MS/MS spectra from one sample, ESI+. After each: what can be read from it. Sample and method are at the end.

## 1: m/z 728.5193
60.0814 | 4 / 86.0970 | 22 "C5H12N+" / 92.0241 | 2 / 124.9998 | 9 "C2H6O4P+" / 184.0731 | 100 "C5H15NO4P+" / 728.5223 | 11 "C40H75NO8P+ (precursor)"
-> PC 32:3, C40H74NO8P, [M+H]+; phosphatidylcholine by its class-specific fragments. Retention 11.1 min.

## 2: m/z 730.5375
60.0815 | 4 / 86.0969 | 17 "C5H12N+" / 124.9998 | 9 "C2H6O4P+" / 184.0730 | 100 "C5H15NO4P+" / 185.0765 | 2 / 730.5372 | 10 "C40H77NO8P+ (precursor)"
-> Level 3: PC 32:2 | C40H76NO8P | [M+H]+. Sum composition; the individual chains are not resolved. Retention 11.4 min.

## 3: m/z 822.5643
60.0815 | 3 / 86.0969 | 20 "C5H12N+" / 92.0236 | 2 / 124.9998 | 12 "C2H6O4P+" / 184.0731 | 100 "C5H15NO4P+" / 629.4276 | 10 / 822.5598 | 10 "C46H81NO9P+ (precursor)"
-> Likely formula C46H80NO9P ([M+H]+, ion C46H81NO9P+). Likely class: Glycerophospholipids. Confidence 0.90. Retention 10.3 min.

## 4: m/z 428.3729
57.0706 | 10 "C4H9+" / 60.0450 | 3 "C2H6NO+" / 67.0547 | 3 "C5H7+" / 69.0706 | 4 "C5H9+" / 71.0861 | 6 "C5H11+" / 74.0605 | 9 "C3H8NO+" / 83.0856 | 3 "C6H11+" / 85.0651 | 4 "C5H9O+" / 85.1017 | 3 "C6H13+" / 92.0210 | 4 / 96.0815 | 3 "C6H10N+" / 97.1014 | 3 "C7H13+" / 100.0766 | 4 "C5H10NO+" / 111.0442 | 3 "C6H7O2+" / 165.0908 | 14 "C10H13O2+" / 186.1136 | 3 "C9H16NO3+" / 204.1231 | 5 "C9H18NO4+" / 324.3630 | 16 "C22H46N+ loss of C3H4O4" / 325.3639 | 5 / 334.3451 | 9 / 367.3688 | 4 / 428.3726 | 100 "C25H50NO4+ (precursor)"
-> Ion formula C25H50NO4+; adduct and structure open. Confidence 0.95. Retention 11.4 min.

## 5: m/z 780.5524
60.0815 | 4 / 86.0968 | 19 "C5H12N+" / 124.9997 | 10 "C2H6O4P+" / 184.0729 | 100 "C5H15NO4P+" / 780.5518 | 10 "C44H79NO8P+ (precursor)"
-> phosphatidylcholine; PC 36:5; C44H78NO8P; [M+H]+. Only the total of carbons and double bonds is known. Retention 11.1 min.

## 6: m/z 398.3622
57.0705 | 2 "C4H9+" / 58.0659 | 4 "C3H8N+" / 71.0496 | 2 "C4H7O+" / 71.0860 | 2 "C5H11+" / 81.0706 | 2 "C6H9+" / 84.0811 | 2 "C5H10N+" / 86.0607 | 2 "C4H8NO+" / 92.0221 | 9 / 99.0442 | 3 "C5H7O2+" / 100.0763 | 9 "C5H10NO+" / 103.0390 | 5 "C4H7O3+" / 110.0605 | 2 "C6H8NO+" / 113.0600 | 2 "C6H9O2+" / 114.0914 | 5 "C6H12NO+" / 131.0703 | 34 "C6H11O3+" / 174.1125 | 8 "C8H16NO3+" / 280.2987 | 3 / 296.3309 | 5 / 338.3412 | 5 / 347.0209 | 1 / 380.3509 | 5 / 398.3618 | 100 "C24H48NO3+ (precursor)"
-> Ion C24H48NO3+; neutral C24H47NO3, RDBE 2; structure open. Retention 11.0 min.

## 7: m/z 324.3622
57.0706 | 6 "C4H9+" / 67.0551 | 2 "C5H7+" / 69.0705 | 5 "C5H9+" / 83.0860 | 3 "C6H11+" / 97.1014 | 3 "C7H13+" / 166.0872 | 2 / 266.9163 | 3 / 324.3618 | 100 "C22H46N+ (precursor)"
-> Ion formula C22H46N+; adduct and structure open. Confidence 0.98. Retention 10.5 min.

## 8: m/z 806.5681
60.0815 | 4 / 86.0969 | 18 "C5H12N+" / 124.9998 | 11 "C2H6O4P+" / 184.0731 | 100 "C5H15NO4P+" / 185.0768 | 4 / 806.5663 | 8 "C46H81NO8P+ (precursor)"
-> [M+H]+ of PC 38:6, C46H80NO8P (rule-based lipid annotation). Only the total of carbons and double bonds is known. Retention 11.2 min.

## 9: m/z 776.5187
57.0706 | 10 "C4H9+" / 67.0550 | 11 "C5H7+" / 69.0705 | 4 "C5H9+" / 71.0735 | 7 / 71.0861 | 6 "C5H11+" / 79.0547 | 5 "C6H7+" / 81.0704 | 7 "C6H9+" / 85.1016 | 6 "C6H13+" / 86.0969 | 64 "C5H12N+" / 91.0547 | 10 "C7H7+" / 93.0703 | 7 "C7H9+" / 95.0860 | 9 "C7H11+" / 105.0704 | 5 "C8H9+" / 109.1014 | 6 "C8H13+" / 119.0857 | 7 "C9H11+" / 146.9815 | 100 "C2H5NaO4P+" / 184.0731 | 22 / 285.2420 | 8 / 593.4525 | 43 / 594.4573 | 7 / 717.4448 | 27 / 776.5176 | 92 "C42H76NNaO8P+ (precursor)"
-> Likely formula C42H76NO8P ([M+Na]+, ion C42H76NNaO8P+). Likely class: Glycerophospholipids. Confidence 0.99. Retention 11.2 min.

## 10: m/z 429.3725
57.0707 | 11 "C4H9+" / 69.0705 | 5 "C5H9+" / 71.0861 | 12 "C5H11+" / 81.0706 | 6 "C6H9+" / 83.0859 | 4 / 85.1017 | 7 "C6H13+" / 95.0860 | 4 "C7H11+" / 109.1016 | 5 "C8H13+" / 137.0961 | 5 "C9H13O+" / 149.0959 | 12 "C10H13O+" / 163.1116 | 17 "C11H15O+" / 164.0833 | 3 / 165.0907 | 100 "C10H13O2+" / 166.0939 | 6 / 175.1111 | 6 / 177.0906 | 13 "C11H13O2+" / 191.1063 | 13 "C12H15O2+" / 201.1274 | 3 / 205.1219 | 14 "C13H17O2+" / 219.1376 | 6 "C14H19O2+" / 233.1539 | 3 / 429.3723 | 69 "C29H49O2+ (precursor)"
-> Ion formula C29H49O2+; adduct and structure open. Likely class: Prenol lipids. Confidence 0.98. Retention 10.4 min.
Structure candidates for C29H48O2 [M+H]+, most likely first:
26% Cc1c(C)c2c(c(C)c1O)CCC(C)(C=CCC(C)CCCC(C)CCCC(C)C)O2
74% other

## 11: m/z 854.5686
60.0815 | 4 / 86.0969 | 20 "C5H12N+" / 124.9998 | 11 "C2H6O4P+" / 184.0730 | 100 "C5H15NO4P+" / 854.5677 | 8 "C50H81NO8P+ (precursor)"
-> phosphatidylcholine; PC 42:10; C50H80NO8P; [M+H]+. Retention 10.7 min.

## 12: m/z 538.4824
57.0706 | 3 / 60.0815 | 8 "C3H10N+" / 67.0549 | 3 / 69.0705 | 4 / 71.0860 | 3 / 81.0704 | 6 "C6H9+" / 83.0860 | 3 / 85.0289 | 100 "C4H5O2+" / 85.1017 | 3 / 93.0702 | 3 / 95.0858 | 4 / 97.1017 | 2 / 107.0860 | 2 / 109.1014 | 3 / 121.1012 | 3 / 144.1019 | 3 / 317.2064 | 3 / 497.2926 | 4 / 519.4394 | 2 / 538.4826 | 58 "C33H64NO4+ (precursor)"
-> Ion formula C33H64NO4+; adduct and structure open. Likely class: Fatty Acyls. Confidence 0.98. Retention 10.1 min.

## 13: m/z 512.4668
56.9413 | 2 / 57.0707 | 3 / 60.0815 | 10 "C3H10N+" / 71.0861 | 4 "C5H11+" / 85.0289 | 100 "C4H5O2+" / 85.1016 | 3 / 144.1017 | 3 / 453.3935 | 2 / 470.3315 | 2 / 512.4666 | 54 "C31H62NO4+ (precursor)"
-> [M+H]+ of CAR 24:0, C31H61NO4 (rule-based lipid annotation). Retention 10.1 min.

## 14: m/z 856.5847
60.0816 | 4 / 86.0970 | 20 "C5H12N+" / 124.9999 | 11 "C2H6O4P+" / 184.0732 | 100 "C5H15NO4P+" / 283.0186 | 9 / 856.5841 | 8 "C50H83NO8P+ (precursor)"
-> [M+H]+ of PC 42:9, C50H82NO8P (rule-based lipid annotation). Retention 11.4 min.

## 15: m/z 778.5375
60.0815 | 3 / 86.0969 | 18 "C5H12N+" / 124.9998 | 10 "C2H6O4P+" / 184.0730 | 100 "C5H15NO4P+" / 778.5364 | 9 "C44H77NO8P+ (precursor)"
-> phosphatidylcholine; PC 36:6; C44H76NO8P; [M+H]+. Retention 10.5 min.

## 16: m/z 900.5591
67.0548 | 11 "C5H7+" / 69.0707 | 3 / 71.0860 | 11 "C5H11+" / 79.0546 | 9 "C6H7+" / 81.0703 | 14 "C6H9+" / 83.0859 | 3 / 85.1017 | 5 "C6H13+" / 91.0544 | 17 "C7H7+" / 93.0703 | 13 "C7H9+" / 95.0858 | 13 "C7H11+" / 105.0700 | 13 "C8H9+" / 107.0859 | 4 / 109.1014 | 5 "C8H13+" / 117.0701 | 9 "C9H9+" / 119.0855 | 5 "C9H11+" / 131.0854 | 10 "C10H11+" / 184.0732 | 9 / 313.2718 | 3 / 331.8394 | 3 / 524.2001 | 3 / 623.5032 | 100 / 624.5066 | 18
-> phosphatidylinositol; PI 38:6; C47H79O13P; [M+NH4]+. Retention 10.5 min.

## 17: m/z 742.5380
60.0814 | 4 / 86.0970 | 21 "C5H12N+" / 124.9995 | 8 "C2H6O4P+" / 184.0731 | 100 "C5H15NO4P+" / 742.5381 | 11 "C41H77NO8P+ (precursor)"
-> Ion formula C41H77NO8P+; adduct and structure open. Likely class: Glycerophospholipids. Confidence 1.00. Retention 11.4 min.

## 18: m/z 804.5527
60.0815 | 3 / 86.0969 | 18 "C5H12N+" / 124.9998 | 10 "C2H6O4P+" / 184.0731 | 100 "C5H15NO4P+" / 804.5515 | 9 "C46H79NO8P+ (precursor)"
-> phosphatidylcholine; PC 38:7; C46H78NO8P; [M+H]+. Retention 10.4 min.

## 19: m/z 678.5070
60.0815 | 4 / 86.0969 | 18 "C5H12N+" / 87.1001 | 4 / 124.9998 | 11 "C2H6O4P+" / 184.0730 | 100 "C5H15NO4P+" / 185.0766 | 26 / 186.0775 | 14 "C8H12NO4+" / 678.5007 | 3 "C36H73NO8P+ (precursor)"
-> Level 3: PC 28:0 | C36H72NO8P | [M+H]+. Retention 10.7 min.

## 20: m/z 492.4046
57.0707 | 46 "C4H9+" / 67.0549 | 7 "C5H7+" / 69.0704 | 10 "C5H9+" / 71.0862 | 100 "C5H11+" / 81.0704 | 8 "C6H9+" / 83.0860 | 19 "C6H11+" / 85.1017 | 93 "C6H13+" / 99.1170 | 9 "C7H15+" / 100.1125 | 29 / 141.1637 | 27 "C10H21+" / 149.0234 | 67 "C8H5O3+" / 167.0334 | 7 "C8H7O4+" / 236.2371 | 5 "C16H30N+" / 251.0464 | 28 / 280.2629 | 6 / 289.1790 | 8 / 307.1082 | 20 / 363.1704 | 32 / 419.2344 | 8 / 447.3461 | 7 / 474.4657 | 23 / 475.2963 | 23
-> Ion formula C30H54NO4+; adduct and structure open. Confidence 0.91. Retention 10.9 min.

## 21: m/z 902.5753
67.0549 | 12 "C5H7+" / 69.0705 | 13 "C5H9+" / 71.0861 | 3 / 79.0548 | 9 "C6H7+" / 81.0705 | 18 "C6H9+" / 83.0860 | 8 "C6H11+" / 91.0548 | 15 "C7H7+" / 92.0211 | 8 / 93.0704 | 10 "C7H9+" / 95.0860 | 19 "C7H11+" / 97.0654 | 3 / 105.0702 | 10 "C8H9+" / 107.0857 | 5 "C8H11+" / 109.1015 | 7 "C8H13+" / 119.0856 | 6 "C9H11+" / 121.1012 | 9 "C9H13+" / 131.0852 | 3 / 133.1012 | 5 "C10H13+" / 135.1171 | 3 / 339.2884 | 20 / 625.5185 | 100 "C34H74O7P+" / 626.5196 | 20
-> phosphatidylinositol; PI 38:5; C47H81O13P; [M+NH4]+. Retention 11.2 min.

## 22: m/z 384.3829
57.0707 | 6 "C4H9+" / 58.0659 | 43 "C3H8N+" / 60.0451 | 8 "C2H6NO+" / 71.0860 | 7 "C5H11+" / 81.0704 | 7 "C6H9+" / 83.0859 | 6 "C6H11+" / 85.1018 | 5 "C6H13+" / 87.0444 | 6 "C4H7O2+" / 92.0203 | 21 / 103.0754 | 24 "C5H11O2+" / 109.1009 | 4 "C8H13+" / 128.1435 | 6 "C8H18N+" / 132.0656 | 8 / 142.1590 | 6 "C9H20N+" / 156.1743 | 5 "C10H22N+" / 200.1049 | 4 / 226.2528 | 15 "C15H32N+ loss of C9H18O2" / 245.2189 | 4 / 296.2948 | 58 "C19H38NO+ loss of C5H12O" / 297.2983 | 6 / 314.3052 | 4 "C19H40NO2+ loss of C5H10" / 384.3831 | 100 "C24H50NO2+ (precursor)"
-> Ion formula C24H50NO2+; adduct and structure open. Confidence 0.99. Retention 10.3 min.

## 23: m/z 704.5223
60.0815 | 4 / 86.0969 | 17 "C5H12N+" / 87.1002 | 3 / 124.9998 | 11 "C2H6O4P+" / 184.0731 | 100 "C5H15NO4P+" / 185.0767 | 20 / 186.0777 | 11 / 704.5211 | 3 "C38H75NO8P+ (precursor)"
-> Level 3: PC 30:1 | C38H74NO8P | [M+H]+. Retention 11.2 min.

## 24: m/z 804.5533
60.0815 | 4 "C3H10N+" / 86.0969 | 19 "C5H12N+" / 124.9998 | 11 "C2H6O4P+" / 184.0731 | 100 "C5H15NO4P+" / 804.5530 | 9 "C46H79NO8P+ (precursor)"
-> [M+H]+ of PC 38:7, C46H78NO8P (rule-based lipid annotation). Sum composition; the individual chains are not resolved. Retention 10.9 min.

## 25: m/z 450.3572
57.0706 | 37 "C4H9+" / 58.0738 | 6 / 59.0611 | 50 / 60.0815 | 100 / 69.0704 | 8 "C5H9+" / 71.0862 | 73 "C5H11+" / 72.0893 | 18 / 83.0857 | 5 "C6H11+" / 85.1017 | 56 "C6H13+" / 86.1049 | 24 / 89.0602 | 8 / 95.0854 | 6 "C7H11+" / 149.0233 | 59 "C8H5O3+" / 150.0266 | 28 / 151.0297 | 10 / 164.0827 | 11 "C10H12O2+•" / 165.0897 | 31 / 166.0941 | 27 / 195.1220 | 5 / 340.3935 | 17 / 431.3846 | 31 / 432.3866 | 17
-> Ion formula C27H48NO4+; adduct and structure open. Another ion of the same compound would help confirm this. Confidence 0.96. Retention 10.6 min.

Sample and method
Source: Homo sapiens
Acquired on: Q-Exactive MS
Study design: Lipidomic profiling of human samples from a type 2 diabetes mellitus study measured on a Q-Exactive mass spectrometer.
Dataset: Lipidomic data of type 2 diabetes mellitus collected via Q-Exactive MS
Tags: metabolomics
